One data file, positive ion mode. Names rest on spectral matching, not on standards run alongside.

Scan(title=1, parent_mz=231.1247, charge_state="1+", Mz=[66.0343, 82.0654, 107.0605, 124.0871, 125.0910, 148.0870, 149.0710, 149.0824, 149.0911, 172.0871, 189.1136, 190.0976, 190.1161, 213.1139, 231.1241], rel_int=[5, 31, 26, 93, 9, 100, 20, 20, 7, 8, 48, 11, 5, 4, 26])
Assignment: Ion C12H15N4O+, likely [M+H]+ of C12H14N4O; structure open. RT 11.8 min.
Peak assignments: 66.0343 = C4H4N+ (loss of C8H11N3O); 82.0654 = C5H8N+ (loss of C7H7N3O); 107.0605 = C6H7N2+ (loss of C6H8N2O); 124.0871 = C6H10N3+ (loss of C6H5NO); 148.0870 = C8H10N3+ (loss of C4H5NO); 149.0710 = C8H9N2O+ (loss of C4H6N2); 149.0824 = C7H9N4+ (loss of C5H6O); 172.0871 = C10H10N3+ (loss of C2H5NO); 189.1136 = C10H13N4+ (loss of C2H2O); 190.0976 = C10H12N3O+ (loss of C2H3N); 213.1139 = C12H13N4+ (loss of H2O); 231.1241 = C12H15N4O+ (precursor)

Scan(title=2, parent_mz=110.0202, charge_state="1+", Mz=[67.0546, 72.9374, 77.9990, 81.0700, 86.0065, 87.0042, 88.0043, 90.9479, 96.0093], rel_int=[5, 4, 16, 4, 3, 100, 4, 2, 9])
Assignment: Not annotated. RT 5.7 min.

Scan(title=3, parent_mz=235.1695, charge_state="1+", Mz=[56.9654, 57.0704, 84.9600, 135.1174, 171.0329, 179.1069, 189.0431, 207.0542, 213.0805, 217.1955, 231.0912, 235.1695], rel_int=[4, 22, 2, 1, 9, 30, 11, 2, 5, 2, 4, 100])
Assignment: Ion C15H23O2+, likely [M+H]+ of C15H22O2; structure open. RT 6.3 min.
Peak assignments: 57.0704 = C4H9+ (loss of C11H14O2); 135.1174 = C10H15+ (loss of C5H8O2); 179.1069 = C11H15O2+ (loss of C4H8); 235.1695 = C15H23O2+ (precursor)
Possible structures for C15H22O2 [M+H]+ (probability): 33% 3,5-Ditert-butyl-4-hydroxybenzaldehyde, CC(C)(C)c1cc(C=O)cc(C(C)(C)C)c1O; 14% 3,5-Di-tert-butylsalicylaldehyde, CC(C)(C)c1cc(C=O)c(O)c(C(C)(C)C)c1; 53% something else

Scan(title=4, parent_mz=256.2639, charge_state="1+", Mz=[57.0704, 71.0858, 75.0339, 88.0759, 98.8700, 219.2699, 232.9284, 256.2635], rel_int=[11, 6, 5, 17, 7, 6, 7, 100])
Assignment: Ion C16H34NO+, likely [M+H]+ of C16H33NO; structure open. RT 7.6 min.
Peak assignments: 57.0704 = C4H9+ (loss of C12H25NO); 71.0858 = C5H11+ (loss of C11H23NO); 88.0759 = C4H10NO+ (loss of C12H24); 256.2635 = C16H34NO+ (precursor)
Possible structures for C16H33NO [M+H]+ (probability): 31% 4-Dodecylmorpholine, CCCCCCCCCCCCN1CCOCC1; 69% something else

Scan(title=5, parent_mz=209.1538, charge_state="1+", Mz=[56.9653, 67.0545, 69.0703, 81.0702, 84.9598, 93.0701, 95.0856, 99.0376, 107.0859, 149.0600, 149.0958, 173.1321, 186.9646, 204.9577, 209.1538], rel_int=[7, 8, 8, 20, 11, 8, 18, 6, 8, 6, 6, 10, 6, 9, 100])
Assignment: The ion is C13H21O2+. RT 5.2 min.
Peak assignments: 67.0545 = C5H7+ (loss of C8H14O2); 69.0703 = C5H9+ (loss of C8H12O2); 81.0702 = C6H9+ (loss of C7H12O2); 93.0701 = C7H9+ (loss of C6H12O2); 95.0856 = C7H11+ (loss of C6H10O2); 107.0859 = C8H11+ (loss of C5H10O2); 149.0958 = C10H13O+ (loss of C3H8O); 173.1321 = C13H17+ (loss of 2 H2O); 209.1538 = C13H21O2+ (precursor)

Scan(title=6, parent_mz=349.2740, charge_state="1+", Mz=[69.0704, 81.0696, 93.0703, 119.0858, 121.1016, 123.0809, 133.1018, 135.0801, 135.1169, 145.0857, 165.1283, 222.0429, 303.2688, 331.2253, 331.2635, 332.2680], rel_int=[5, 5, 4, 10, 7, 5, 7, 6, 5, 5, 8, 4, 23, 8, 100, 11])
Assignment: The ion is C22H37O3+. RT 6.0 min.
Peak assignments: 69.0704 = C5H9+; 81.0696 = C6H9+; 93.0703 = C7H9+; 119.0858 = C9H11+; 121.1016 = C9H13+; 123.0809 = C8H11O+; 133.1018 = C10H13+; 135.0801 = C9H11O+; 135.1169 = C10H15+; 145.0857 = C7H13O3+; 165.1283 = C11H17O+ (loss of C11H20O2); 303.2688 = C21H35O+ (loss of CH2O2); 331.2635 = C22H35O2+ (loss of H2O)

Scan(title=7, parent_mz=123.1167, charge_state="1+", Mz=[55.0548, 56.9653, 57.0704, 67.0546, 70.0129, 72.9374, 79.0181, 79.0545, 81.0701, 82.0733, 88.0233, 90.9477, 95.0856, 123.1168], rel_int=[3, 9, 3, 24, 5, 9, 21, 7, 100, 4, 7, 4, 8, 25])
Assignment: The ion is C9H15+. RT 6.3 min.
Peak assignments: 67.0546 = C5H7+ (loss of C4H8); 79.0545 = C6H7+ (loss of C3H8); 81.0701 = C6H9+ (loss of C3H6); 95.0856 = C7H11+ (loss of C2H4); 123.1168 = C9H15+ (precursor)

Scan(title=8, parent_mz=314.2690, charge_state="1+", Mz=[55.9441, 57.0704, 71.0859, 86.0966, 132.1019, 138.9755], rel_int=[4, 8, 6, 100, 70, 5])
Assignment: Ion C18H36NO3+, likely [M+H]+ of C18H35NO3; structure open. Likely class: Carboxylic acids and derivatives. RT 6.8 min.
Peak assignments: 57.0704 = C4H9+; 71.0859 = C5H11+; 86.0966 = C5H12N+; 132.1019 = C6H14NO2+ (loss of C12H22O)
Possible structures for C18H35NO3 [M+H]+ (probability): 30% 2-(dodecanoylamino)-4-methylpentanoic acid, CCCCCCCCCCCC(=O)NC(CC(C)C)C(=O)O; 70% something else

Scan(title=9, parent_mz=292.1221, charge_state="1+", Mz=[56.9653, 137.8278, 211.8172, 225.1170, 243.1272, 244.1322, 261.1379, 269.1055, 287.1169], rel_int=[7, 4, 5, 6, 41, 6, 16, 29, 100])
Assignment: Unknown. RT 5.2 min.

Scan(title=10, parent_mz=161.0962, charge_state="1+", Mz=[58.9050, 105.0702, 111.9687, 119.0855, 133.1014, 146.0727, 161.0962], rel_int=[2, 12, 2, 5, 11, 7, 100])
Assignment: The ion is C11H13O+. RT 5.1 min.
Peak assignments: 105.0702 = C8H9+ (loss of C3H4O); 119.0855 = C9H11+ (loss of C2H2O); 133.1014 = C10H13+ (loss of CO); 146.0727 = C10H10O+•; 161.0962 = C11H13O+ (precursor)

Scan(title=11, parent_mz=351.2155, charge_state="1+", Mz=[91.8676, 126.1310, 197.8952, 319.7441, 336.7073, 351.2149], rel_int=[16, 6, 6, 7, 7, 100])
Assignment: Not annotated. RT 4.6 min.

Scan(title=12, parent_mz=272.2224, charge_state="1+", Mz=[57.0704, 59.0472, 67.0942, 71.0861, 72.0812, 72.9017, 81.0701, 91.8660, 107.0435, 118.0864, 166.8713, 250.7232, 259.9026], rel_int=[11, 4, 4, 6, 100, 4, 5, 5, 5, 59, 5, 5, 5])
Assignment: Ion C15H30NO3+, likely [M+H]+ of C15H29NO3; structure open. Likely class: Carboxylic acids and derivatives. RT 5.8 min.
Peak assignments: 57.0704 = C4H9+; 71.0861 = C5H11+; 72.0812 = C4H10N+; 81.0701 = C6H9+ (loss of C9H21NO3); 118.0864 = C5H12NO2+ (loss of C10H18O)
Possible structures for C15H29NO3 [M+H]+ (probability): 44% 2-(decanoylamino)pentanoic acid, CCCCCCCCCC(=O)NC(CCC)C(=O)O; 56% something else

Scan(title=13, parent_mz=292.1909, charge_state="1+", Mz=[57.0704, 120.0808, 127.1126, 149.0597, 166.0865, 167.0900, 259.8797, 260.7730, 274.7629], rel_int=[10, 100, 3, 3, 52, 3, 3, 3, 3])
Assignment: [M+H]+, C17H25NO3, CCCCCCCC(=O)NC(Cc1ccccc1)C(=O)O, Phe-C8:0 [level 2] Stereochemistry is not determined. RT 5.4 min.
Peak assignments: 57.0704 = C4H9+ from *CCCC; 120.0808 = C8H10N+ phenylalanine immonium; 127.1126 = C8H15O+ from *C(=O)CCCCCCC; 149.0597 = C9H9O2+ from *C(Cc1ccccc1)C(=O)O; 166.0865 = C9H12NO2+ from *NC(Cc1ccccc1)C(=O)O

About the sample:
Organism: Pseudomonas psychrophila
MS platform: Q Exactive
Preparation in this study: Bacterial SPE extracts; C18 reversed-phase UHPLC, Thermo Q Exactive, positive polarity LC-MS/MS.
Method: C18 RP, positive, Q Exactive
Project: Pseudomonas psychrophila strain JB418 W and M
